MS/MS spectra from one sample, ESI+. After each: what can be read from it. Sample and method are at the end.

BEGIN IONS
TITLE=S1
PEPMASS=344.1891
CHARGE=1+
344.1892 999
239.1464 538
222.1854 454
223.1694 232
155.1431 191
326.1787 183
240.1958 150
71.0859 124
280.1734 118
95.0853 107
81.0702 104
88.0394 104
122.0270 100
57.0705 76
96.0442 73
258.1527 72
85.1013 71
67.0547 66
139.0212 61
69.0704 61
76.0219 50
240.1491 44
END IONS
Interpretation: The ion is C17H30NO4S+. Likely class: Carboxylic acids and derivatives. (p = 0.98). Elutes at 11.8 min. CE 30.
Peak assignments: m/z 344.1892 precursor | m/z 326.1787 C17H28NO3S+ (loss of H2O) | m/z 280.1734 C16H26NOS+ (loss of CH2O2 + H2O) | m/z 258.1527 C13H24NO2S+ (loss of C4H6O2) | m/z 240.1958 C14H26NO2+ | m/z 239.1464 C14H23OS+ | m/z 223.1694 C14H23O2+ | m/z 222.1854 C14H24NO+ | m/z 155.1431 C10H19O+ | m/z 139.0212 C7H7OS+ | m/z 122.0270 C3H8NO2S+ | m/z 96.0442 C5H6NO+ | m/z 95.0853 C7H11+ | m/z 88.0394 C3H6NO2+ | m/z 85.1013 C6H13+ | m/z 81.0702 C6H9+ | m/z 76.0219 C2H6NS+ | m/z 71.0859 C5H11+ | m/z 69.0704 C5H9+ | m/z 67.0547 C5H7+ | m/z 57.0705 C4H9+

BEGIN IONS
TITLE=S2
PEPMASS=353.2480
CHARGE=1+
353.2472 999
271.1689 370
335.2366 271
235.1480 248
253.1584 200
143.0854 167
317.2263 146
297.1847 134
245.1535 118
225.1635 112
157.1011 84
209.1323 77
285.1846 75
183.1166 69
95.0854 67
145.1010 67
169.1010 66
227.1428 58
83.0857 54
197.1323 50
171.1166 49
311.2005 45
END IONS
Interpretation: The ion is C24H33O2+. Likely class: Steroids and steroid derivatives. (p = 0.99). Elutes at 11.8 min. CE 30.
Peak assignments: m/z 353.2472 precursor | m/z 335.2366 C24H31O+ (loss of H2O) | m/z 317.2263 C24H29+ (loss of 2 H2O) | m/z 311.2005 C21H27O2+ (loss of C3H6) | m/z 297.1847 C20H25O2+ (loss of C4H8) | m/z 285.1846 C19H25O2+ (loss of C5H8) | m/z 271.1689 C18H23O2+ (loss of C6H10) | m/z 253.1584 C18H21O+ | m/z 245.1535 C16H21O2+ | m/z 235.1480 C18H19+ | m/z 227.1428 C16H19O+ | m/z 225.1635 C17H21+ | m/z 209.1323 C16H17+ | m/z 197.1323 C15H17+ | m/z 183.1166 C14H15+ | m/z 171.1166 C13H15+ | m/z 169.1010 C13H13+ | m/z 157.1011 C12H13+ | m/z 145.1010 C11H13+ | m/z 143.0854 C11H11+ | m/z 95.0854 C7H11+ | m/z 83.0857 C6H11+

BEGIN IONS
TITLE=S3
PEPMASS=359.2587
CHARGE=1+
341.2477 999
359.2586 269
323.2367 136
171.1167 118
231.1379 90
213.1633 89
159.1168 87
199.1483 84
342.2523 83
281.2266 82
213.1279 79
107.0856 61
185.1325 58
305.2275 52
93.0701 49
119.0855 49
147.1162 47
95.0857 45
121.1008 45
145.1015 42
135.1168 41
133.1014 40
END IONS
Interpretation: The ion is C23H35O3+. Likely class: Steroids and steroid derivatives. (p = 1.00). Elutes at 11.7 min. CE 30.
Peak assignments: m/z 359.2586 precursor | m/z 341.2477 C23H33O2+ (loss of H2O) | m/z 323.2367 C23H31O+ (loss of 2 H2O) | m/z 305.2275 C23H29+ (loss of 3 H2O) | m/z 281.2266 C21H29+ (loss of C2H6O3) | m/z 231.1379 C15H19O2+ | m/z 213.1633 C16H21+ | m/z 213.1279 C15H17O+ | m/z 199.1483 C15H19+ | m/z 185.1325 C14H17+ | m/z 171.1167 C13H15+ | m/z 159.1168 C12H15+ | m/z 147.1162 C11H15+ | m/z 145.1015 C11H13+ | m/z 135.1168 C10H15+ | m/z 133.1014 C10H13+ | m/z 121.1008 C9H13+ | m/z 119.0855 C9H11+ | m/z 107.0856 C8H11+ | m/z 95.0857 C7H11+ | m/z 93.0701 C7H9+

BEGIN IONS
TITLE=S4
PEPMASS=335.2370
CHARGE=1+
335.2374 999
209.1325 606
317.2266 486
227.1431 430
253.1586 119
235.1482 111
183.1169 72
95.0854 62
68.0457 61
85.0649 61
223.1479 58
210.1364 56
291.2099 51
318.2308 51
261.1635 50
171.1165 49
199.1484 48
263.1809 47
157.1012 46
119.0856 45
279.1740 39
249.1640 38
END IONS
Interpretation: Tentative composition C24H31O+. Possibly formed in the source. (p = 0.85). Elutes at 11.8 min. CE 30.
Peak assignments: m/z 335.2374 precursor | m/z 317.2266 C24H29+ (loss of H2O) | m/z 291.2099 C22H27+ (loss of C2H4O) | m/z 279.1740 C20H23O+ (loss of C4H8) | m/z 261.1635 C20H21+ (loss of C4H10O) | m/z 253.1586 C18H21O+ (loss of C6H10) | m/z 249.1640 C19H21+ (loss of C5H10O) | m/z 235.1482 C18H19+ | m/z 227.1431 C16H19O+ | m/z 223.1479 C17H19+ | m/z 209.1325 C16H17+ | m/z 199.1484 C15H19+ | m/z 183.1169 C14H15+ | m/z 171.1165 C13H15+ | m/z 157.1012 C12H13+ | m/z 119.0856 C9H11+ | m/z 95.0854 C7H11+ | m/z 85.0649 C5H9O+

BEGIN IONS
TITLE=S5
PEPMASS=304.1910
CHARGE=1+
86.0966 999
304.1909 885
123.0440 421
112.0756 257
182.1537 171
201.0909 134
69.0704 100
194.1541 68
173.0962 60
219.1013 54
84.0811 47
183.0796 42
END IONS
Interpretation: The ion is C18H26NO3+. (p = 1.00). Elutes at 11.7 min. CE 30.
Peak assignments: m/z 304.1909 precursor | m/z 219.1013 C13H15O3+ (loss of C5H11N) | m/z 201.0909 C13H13O2+ | m/z 194.1541 C12H20NO+ | m/z 182.1537 C11H20NO+ | m/z 173.0962 C12H13O+ | m/z 123.0440 C7H7O2+ | m/z 112.0756 C6H10NO+ | m/z 86.0966 C5H12N+ | m/z 84.0811 C5H10N+ | m/z 69.0704 C5H9+

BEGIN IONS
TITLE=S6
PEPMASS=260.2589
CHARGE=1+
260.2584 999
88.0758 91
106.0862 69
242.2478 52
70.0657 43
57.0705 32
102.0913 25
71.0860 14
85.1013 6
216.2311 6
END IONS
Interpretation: The ion is C15H34NO2+. Likely class: Fatty Acyls. (p = 1.00). Elutes at 11.6 min. CE 30.
Peak assignments: m/z 260.2584 precursor | m/z 242.2478 C15H32NO+ (loss of H2O) | m/z 216.2311 C13H30NO+ (loss of C2H4O) | m/z 85.1013 C6H13+ | m/z 71.0860 C5H11+ | m/z 57.0705 C4H9+

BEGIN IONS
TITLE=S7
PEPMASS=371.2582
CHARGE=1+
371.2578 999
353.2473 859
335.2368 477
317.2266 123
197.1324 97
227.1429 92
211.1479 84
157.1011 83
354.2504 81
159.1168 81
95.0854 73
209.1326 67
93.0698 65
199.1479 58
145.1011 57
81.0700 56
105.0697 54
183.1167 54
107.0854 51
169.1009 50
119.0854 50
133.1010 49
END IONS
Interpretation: The ion is C24H35O3+. Likely class: Steroids and steroid derivatives. (p = 1.00). Elutes at 11.8 min. CE 30.
Peak assignments: m/z 371.2578 precursor | m/z 353.2473 C24H33O2+ (loss of H2O) | m/z 335.2368 C24H31O+ (loss of 2 H2O) | m/z 317.2266 C24H29+ (loss of 3 H2O) | m/z 227.1429 C16H19O+ | m/z 211.1479 C16H19+ | m/z 209.1326 C16H17+ | m/z 199.1479 C15H19+ | m/z 197.1324 C15H17+ | m/z 183.1167 C14H15+ | m/z 169.1009 C13H13+ | m/z 159.1168 C12H15+ | m/z 157.1011 C12H13+ | m/z 145.1011 C11H13+ | m/z 133.1010 C10H13+ | m/z 119.0854 C9H11+ | m/z 107.0854 C8H11+ | m/z 105.0697 C8H9+ | m/z 95.0854 C7H11+ | m/z 93.0698 C7H9+ | m/z 81.0700 C6H9+

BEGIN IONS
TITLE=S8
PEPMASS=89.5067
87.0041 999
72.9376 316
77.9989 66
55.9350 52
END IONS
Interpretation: No confident match or formula. Elutes at 11.7 min. CE 30.

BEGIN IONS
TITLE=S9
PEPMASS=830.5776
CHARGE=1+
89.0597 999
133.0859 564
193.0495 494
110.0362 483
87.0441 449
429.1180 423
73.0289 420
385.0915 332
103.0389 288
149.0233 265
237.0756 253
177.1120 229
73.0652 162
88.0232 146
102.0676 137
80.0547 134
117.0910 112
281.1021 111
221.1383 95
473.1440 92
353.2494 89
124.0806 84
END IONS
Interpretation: The ion is C48H80NO10+. Another ion of the same compound would help confirm this. (p = 0.95). Elutes at 11.8 min. CE 30.
Peak assignments: m/z 429.1180 C22H21O9+ | m/z 385.0915 C20H17O8+ | m/z 281.1021 C14H17O6+ | m/z 237.0756 C12H13O5+ | m/z 193.0495 C10H9O4+ | m/z 149.0233 C8H5O3+ | m/z 117.0910 C6H13O2+ | m/z 110.0362 C6H6O2+• | m/z 103.0389 C4H7O3+ | m/z 87.0441 C4H7O2+ | m/z 73.0652 C4H9O+ | m/z 73.0289 C3H5O2+

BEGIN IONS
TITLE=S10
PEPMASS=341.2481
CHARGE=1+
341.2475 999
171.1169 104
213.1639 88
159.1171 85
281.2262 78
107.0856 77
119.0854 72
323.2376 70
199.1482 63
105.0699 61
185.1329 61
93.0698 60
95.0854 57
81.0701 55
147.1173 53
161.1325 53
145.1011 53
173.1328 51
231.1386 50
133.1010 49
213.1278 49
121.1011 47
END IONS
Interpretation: The ion is C23H33O2+. Likely class: Steroids and steroid derivatives. (p = 1.00). Elutes at 11.7 min. CE 30.
Peak assignments: m/z 341.2475 precursor | m/z 323.2376 C23H31O+ (loss of H2O) | m/z 281.2262 C21H29+ (loss of C2H4O2) | m/z 231.1386 C15H19O2+ | m/z 213.1639 C16H21+ | m/z 213.1278 C15H17O+ | m/z 199.1482 C15H19+ | m/z 185.1329 C14H17+ | m/z 173.1328 C13H17+ | m/z 171.1169 C13H15+ | m/z 161.1325 C12H17+ | m/z 159.1171 C12H15+ | m/z 147.1173 C11H15+ | m/z 145.1011 C11H13+ | m/z 133.1010 C10H13+ | m/z 121.1011 C9H13+ | m/z 119.0854 C9H11+ | m/z 107.0856 C8H11+ | m/z 105.0699 C8H9+ | m/z 95.0854 C7H11+ | m/z 93.0698 C7H9+ | m/z 81.0701 C6H9+

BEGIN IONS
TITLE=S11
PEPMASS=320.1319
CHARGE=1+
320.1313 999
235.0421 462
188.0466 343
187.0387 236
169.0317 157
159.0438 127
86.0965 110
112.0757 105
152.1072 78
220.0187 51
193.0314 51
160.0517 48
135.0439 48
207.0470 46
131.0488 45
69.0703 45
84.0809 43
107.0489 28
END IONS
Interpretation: C17H22NO3S+; most likely C17H21NO3S as [M+H]+. No structure assigned. (p = 0.97). Elutes at 11.6 min. CE 30.
Peak assignments: m/z 320.1313 precursor | m/z 235.0421 C12H11O3S+ (loss of C5H11N) | m/z 220.0187 C11H8O3S+• | m/z 207.0470 C11H11O2S+ | m/z 193.0314 C10H9O2S+ | m/z 188.0466 C11H8O3+• | m/z 187.0387 C11H7O3+ | m/z 169.0317 C8H9O2S+ | m/z 160.0517 C10H8O2+• | m/z 159.0438 C10H7O2+ | m/z 152.1072 C9H14NO+ | m/z 135.0439 C8H7O2+ | m/z 131.0488 C9H7O+ | m/z 112.0757 C6H10NO+ | m/z 107.0489 C7H7O+ | m/z 86.0965 C5H12N+ | m/z 84.0809 C5H10N+ | m/z 69.0703 C5H9+

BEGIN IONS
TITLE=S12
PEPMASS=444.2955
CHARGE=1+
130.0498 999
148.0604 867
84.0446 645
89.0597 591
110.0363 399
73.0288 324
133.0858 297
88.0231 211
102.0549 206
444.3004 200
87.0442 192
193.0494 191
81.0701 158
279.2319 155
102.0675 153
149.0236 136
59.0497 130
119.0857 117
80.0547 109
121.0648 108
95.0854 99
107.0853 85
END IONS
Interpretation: C23H42NO7+; most likely C23H41NO7 as [M+H]+. No structure assigned. Likely class: Carboxylic acids and derivatives. (p = 0.92). Elutes at 11.7 min. CE 30.
Candidates for C23H41NO7 [M+H]+, with the chance of each: 2-(17-carboxyheptadecanoylamino)pentanedioic acid, O=C(O)CCCCCCCCCCCCCCCCC(=O)NC(CCC(=O)O)C(=O)O: 45% | O=C(O)CCC(NC(=O)CCCCCCCC1OC1CCCCCCCCO)C(=O)O (in silico): 4% | something else: 51%
Peak assignments: m/z 444.3004 precursor | m/z 279.2319 C18H31O2+ | m/z 193.0494 C10H9O4+ | m/z 149.0236 C8H5O3+ | m/z 148.0604 C5H10NO4+ | m/z 133.0858 C6H13O3+ | m/z 130.0498 C5H8NO3+ | m/z 121.0648 C8H9O+ | m/z 119.0857 C9H11+ | m/z 110.0363 C6H6O2+• | m/z 107.0853 C8H11+ | m/z 102.0549 C4H8NO2+ | m/z 95.0854 C7H11+ | m/z 89.0597 C4H9O2+ | m/z 87.0442 C4H7O2+ | m/z 84.0446 C4H6NO+ | m/z 81.0701 C6H9+ | m/z 73.0288 C3H5O2+ | m/z 59.0497 C3H7O+

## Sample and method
Instrument: Thermo Scientific Q Exactive Plus
Accession: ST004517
